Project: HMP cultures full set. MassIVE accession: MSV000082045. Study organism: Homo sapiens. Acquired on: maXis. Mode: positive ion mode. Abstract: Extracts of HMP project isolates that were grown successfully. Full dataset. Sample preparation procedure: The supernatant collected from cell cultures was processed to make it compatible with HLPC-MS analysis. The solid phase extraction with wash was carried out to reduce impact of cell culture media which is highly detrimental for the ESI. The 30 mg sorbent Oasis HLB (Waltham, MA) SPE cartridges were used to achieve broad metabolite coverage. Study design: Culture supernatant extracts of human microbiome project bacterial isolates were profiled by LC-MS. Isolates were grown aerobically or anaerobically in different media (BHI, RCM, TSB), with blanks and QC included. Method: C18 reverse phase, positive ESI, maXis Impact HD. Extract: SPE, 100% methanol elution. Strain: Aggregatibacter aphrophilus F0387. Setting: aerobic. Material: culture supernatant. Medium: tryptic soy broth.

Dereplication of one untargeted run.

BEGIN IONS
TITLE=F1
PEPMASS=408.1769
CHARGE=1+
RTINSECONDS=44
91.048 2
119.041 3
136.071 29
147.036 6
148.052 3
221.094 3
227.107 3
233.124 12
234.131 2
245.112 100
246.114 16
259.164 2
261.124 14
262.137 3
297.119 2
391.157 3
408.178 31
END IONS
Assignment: C19H26N3O7+; most likely C19H25N3O7 as [M+H]+. No structure assigned. (p = 0.97).
Annotated peaks: m/z 408.178 precursor; m/z 261.124 C14H17N2O3+; m/z 245.112 C10H17N2O5+; m/z 136.071 C3H10N3O3+
Candidates for C19H25N3O7 [M+H]+, with the chance of each: Tyr-Pro-Glu, NC(Cc1ccc(O)cc1)C(=O)N1CCCC1C(=O)NC(CCC(=O)O)C(=O)O 0.43; not listed 0.57

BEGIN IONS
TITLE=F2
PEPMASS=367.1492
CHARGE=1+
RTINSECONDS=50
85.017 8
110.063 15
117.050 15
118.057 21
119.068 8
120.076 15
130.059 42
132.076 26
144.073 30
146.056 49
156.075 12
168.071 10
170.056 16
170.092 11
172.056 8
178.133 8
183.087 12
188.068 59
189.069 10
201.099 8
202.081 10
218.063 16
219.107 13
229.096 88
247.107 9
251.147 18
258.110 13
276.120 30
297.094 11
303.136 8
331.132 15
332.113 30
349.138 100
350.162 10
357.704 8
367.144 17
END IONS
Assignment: C17H23N2O7+; most likely C17H22N2O7 as [M+H]+. No structure assigned. (p = 0.97).
Annotated peaks: m/z 349.138 C17H21N2O6+ (loss of H2O); m/z 332.113 C17H18NO6+ (loss of H2O + NH3); m/z 297.094 C14H17O7+ (loss of C3H6N2); m/z 258.110 C15H16NO3+; m/z 247.107 C13H15N2O3+; m/z 229.096 C13H13N2O2+; m/z 183.087 C9H13NO3+•; m/z 170.056 C8H10O4+•
Candidates for C17H22N2O7 [M+H]+, with the chance of each: 1-beta-D-Glucopyranosyl-L-tryptophan, NC(Cc1cn(C2OC(CO)C(O)C(O)C2O)c2ccccc12)C(=O)O 0.29; NC(Cc1c[nH]c2ccccc12)C(=O)OC1C(O)OC(CO)C(O)C1O 0.04; Tryptophan 2-C-mannoside, NC(Cc1c(C2OC(CO)C(O)C(O)C2O)[nH]c2ccccc12)C(=O)O 0.04; O=CC(NC(Cc1c[nH]c2ccccc12)C(=O)O)C(O)C(O)C(O)CO (in silico) 0.04; O=C(O)C(Cc1c[nH]c2ccccc12)NC1C(O)OC(CO)C(O)C1O (in silico) 0.03; not listed 0.56

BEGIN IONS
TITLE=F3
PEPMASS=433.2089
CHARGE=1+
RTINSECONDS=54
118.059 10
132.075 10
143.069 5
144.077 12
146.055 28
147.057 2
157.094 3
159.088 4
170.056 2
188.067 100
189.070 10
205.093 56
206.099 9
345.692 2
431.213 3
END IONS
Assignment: C21H29N4O6+; most likely C21H28N4O6 as [M+H]+. No structure assigned. (p = 0.95).
Annotated peaks: m/z 205.093 C6H13N4O4+; m/z 159.088 C5H11N4O2+; m/z 146.055 C4H8N3O3+; m/z 143.069 C7H11O3+

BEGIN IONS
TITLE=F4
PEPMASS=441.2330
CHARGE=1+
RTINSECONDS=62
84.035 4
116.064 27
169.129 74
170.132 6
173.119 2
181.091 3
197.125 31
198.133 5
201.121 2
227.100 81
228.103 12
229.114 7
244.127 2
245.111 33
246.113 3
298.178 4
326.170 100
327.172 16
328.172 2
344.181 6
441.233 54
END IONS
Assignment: C20H33N4O7+; most likely C20H32N4O7 as [M+H]+. No structure assigned. (p = 0.98).
Annotated peaks: m/z 441.233 precursor; m/z 344.181 C15H26N3O6+ (loss of C5H7NO); m/z 326.170 C15H24N3O5+; m/z 245.111 C10H17N2O5+; m/z 229.114 C5H17N4O6+
Candidates for C20H32N4O7 [M+H]+, with the chance of each: CC(C)C(NC(=O)C1CCCN1)C(=O)NC(CCC(=O)O)C(=O)N1CCCC1C(=O)O (in silico) 0.15; not listed 0.85

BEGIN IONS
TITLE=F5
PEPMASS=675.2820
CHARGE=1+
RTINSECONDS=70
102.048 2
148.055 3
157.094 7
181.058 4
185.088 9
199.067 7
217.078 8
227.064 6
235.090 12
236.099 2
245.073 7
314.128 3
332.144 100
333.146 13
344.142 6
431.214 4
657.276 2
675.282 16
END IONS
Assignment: C27H43N6O14+; most likely C27H42N6O14 as [M+H]+. No structure assigned. (p = 0.98)

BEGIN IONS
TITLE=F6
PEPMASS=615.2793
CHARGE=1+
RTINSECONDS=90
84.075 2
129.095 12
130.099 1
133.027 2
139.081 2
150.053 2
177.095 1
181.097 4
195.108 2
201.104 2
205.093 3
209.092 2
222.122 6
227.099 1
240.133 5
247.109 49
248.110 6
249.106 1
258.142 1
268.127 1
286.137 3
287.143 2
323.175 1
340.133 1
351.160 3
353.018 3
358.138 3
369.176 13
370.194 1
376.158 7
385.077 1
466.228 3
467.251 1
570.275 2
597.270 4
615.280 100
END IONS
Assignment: C26H43N6O9S+; most likely C26H42N6O9S as [M+H]+. No structure assigned. (p = 0.93).
Annotated peaks: m/z 615.280 precursor; m/z 597.270 C26H41N6O8S+ (loss of H2O); m/z 240.133 C11H18N3O3+; m/z 222.122 C11H16N3O2+; m/z 209.092 C10H13N2O3+; m/z 205.093 C6H13N4O4+; m/z 181.097 C9H13N2O2+
Candidates for C26H42N6O9S [M+H]+, with the chance of each: CSCCC(NC(=O)C1CCCN1C(=O)C(CCC(=O)O)NC(=O)C(CCCCN)NC(=O)C1CCC(=O)N1)C(=O)O (in silico) 0.23; not listed 0.77

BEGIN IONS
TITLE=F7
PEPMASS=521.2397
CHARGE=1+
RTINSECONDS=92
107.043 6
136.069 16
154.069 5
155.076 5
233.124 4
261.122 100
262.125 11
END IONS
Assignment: The ion is C28H33N4O6+. (p = 1.00).
Annotated peaks: m/z 261.122 C14H17N2O3+

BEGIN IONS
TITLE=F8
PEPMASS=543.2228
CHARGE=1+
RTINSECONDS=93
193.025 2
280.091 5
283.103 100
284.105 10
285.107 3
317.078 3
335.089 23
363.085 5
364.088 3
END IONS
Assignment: The ion is C28H32N4NaO6+. Likely class: Carboxylic acids and derivatives. (p = 0.98)

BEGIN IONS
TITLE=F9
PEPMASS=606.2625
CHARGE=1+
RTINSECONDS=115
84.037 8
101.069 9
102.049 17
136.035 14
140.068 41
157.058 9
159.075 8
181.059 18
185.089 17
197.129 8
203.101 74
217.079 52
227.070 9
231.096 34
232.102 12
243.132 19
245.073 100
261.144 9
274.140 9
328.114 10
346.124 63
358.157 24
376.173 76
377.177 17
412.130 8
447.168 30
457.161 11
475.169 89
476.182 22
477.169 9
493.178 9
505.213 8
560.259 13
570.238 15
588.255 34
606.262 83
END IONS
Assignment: C24H40N5O13+; most likely C24H39N5O13 as [M+H]+. No structure assigned. (p = 0.96).
Annotated peaks: m/z 606.262 precursor; m/z 570.238 C24H36N5O11+ (loss of 2 H2O); m/z 505.213 C20H33N4O11+; m/z 477.169 C19H29N2O12+; m/z 476.182 C14H30N5O13+; m/z 457.161 C23H25N2O8+; m/z 412.130 C12H22N5O11+; m/z 376.173 C20H26NO6+; m/z 358.157 C10H24N5O9+; m/z 346.124 C13H20N3O8+; m/z 328.114 C13H18N3O7+; m/z 274.140 C11H20N3O5+; m/z 261.144 C11H21N2O5+; m/z 231.096 C9H15N2O5+; m/z 227.070 C14H11O3+; m/z 217.079 C6H11N5O4+•; m/z 203.101 C8H15N2O4+; m/z 197.129 C10H17N2O2+; m/z 185.089 C6H11N5O2+•; m/z 159.075 C6H11N2O3+; m/z 140.068 C5H8N4O+•

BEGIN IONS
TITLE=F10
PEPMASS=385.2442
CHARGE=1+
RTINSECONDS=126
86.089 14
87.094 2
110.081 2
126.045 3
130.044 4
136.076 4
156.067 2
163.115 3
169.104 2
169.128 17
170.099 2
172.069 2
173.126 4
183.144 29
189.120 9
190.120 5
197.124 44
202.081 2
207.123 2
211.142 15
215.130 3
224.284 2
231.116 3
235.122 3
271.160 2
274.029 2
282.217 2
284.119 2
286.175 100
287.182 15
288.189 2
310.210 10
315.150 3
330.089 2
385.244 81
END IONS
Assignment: C18H33N4O5+; most likely C18H32N4O5 as [M+H]+. No structure assigned. (p = 0.96).
Annotated peaks: m/z 385.244 precursor; m/z 310.210 C16H28N3O3+ (loss of C2H5NO2); m/z 286.175 C13H24N3O4+ (loss of C5H9NO); m/z 197.124 C5H17N4O4+
Candidates for C18H32N4O5 [M+H]+, with the chance of each: CC(C)CC(NC(=O)C1CCCN1C(=O)C(N)C(C)C)C(=O)NCC(=O)O (in silico) 0.07; CCC(C)C(NC(=O)C1CCCN1C(=O)C(N)C(C)C)C(=O)NCC(=O)O (in silico) 0.04; not listed 0.89

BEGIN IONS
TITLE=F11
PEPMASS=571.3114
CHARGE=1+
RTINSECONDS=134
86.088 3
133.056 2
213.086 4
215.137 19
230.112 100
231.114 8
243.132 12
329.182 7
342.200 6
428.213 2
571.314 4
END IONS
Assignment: C25H43N6O9+; most likely C25H42N6O9 as [M+H]+. No structure assigned. (p = 0.99).
Annotated peaks: m/z 329.182 C14H25N4O5+; m/z 230.112 C9H16N3O4+; m/z 213.086 C9H13N2O4+
Candidates for C25H42N6O9 [M+H]+, with the chance of each: CCC(C)C(NC(=O)C(N)CCC(=O)O)C(=O)NC(C(=O)N1CCCC1C(=O)NC(CC(N)=O)C(=O)O)C(C)C 0.49; not listed 0.51

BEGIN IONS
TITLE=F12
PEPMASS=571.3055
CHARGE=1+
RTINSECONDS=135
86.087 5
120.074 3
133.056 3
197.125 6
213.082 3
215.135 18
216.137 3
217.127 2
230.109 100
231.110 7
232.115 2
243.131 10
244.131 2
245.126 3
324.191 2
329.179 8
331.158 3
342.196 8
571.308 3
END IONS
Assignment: C25H43N6O9+; most likely C25H42N6O9 as [M+H]+. No structure assigned. (p = 0.97).
Annotated peaks: m/z 571.308 precursor; m/z 342.196 C11H28N5O7+; m/z 243.131 C6H19N4O6+; m/z 197.125 C5H17N4O4+
Candidates for C25H42N6O9 [M+H]+, with the chance of each: CCC(C)C(NC(=O)C(N)CCC(=O)O)C(=O)NC(C(=O)N1CCCC1C(=O)NC(CC(N)=O)C(=O)O)C(C)C 0.49; not listed 0.51

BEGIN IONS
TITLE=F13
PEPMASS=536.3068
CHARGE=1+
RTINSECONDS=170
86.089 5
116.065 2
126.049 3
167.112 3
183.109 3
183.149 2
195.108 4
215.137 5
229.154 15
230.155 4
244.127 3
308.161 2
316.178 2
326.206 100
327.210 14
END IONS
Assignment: C26H42N5O7+; most likely C26H41N5O7 as [M+H]+. No structure assigned. (p = 0.94).
Annotated peaks: m/z 326.206 C16H28N3O4+; m/z 229.154 C11H21N2O3+
Candidates for C26H41N5O7 [M+H]+, with the chance of each: CCC(C)C(NC(=O)C1CCCN1C(=O)C1CCCN1C(=O)C(NC(=O)C1CCC(=O)N1)C(C)C)C(=O)O (in silico) 0.10; CC(C)CC(NC(=O)C1CCCN1C(=O)C1CCCN1C(=O)C(NC(=O)C1CCC(=O)N1)C(C)C)C(=O)O (in silico) 0.06; not listed 0.84
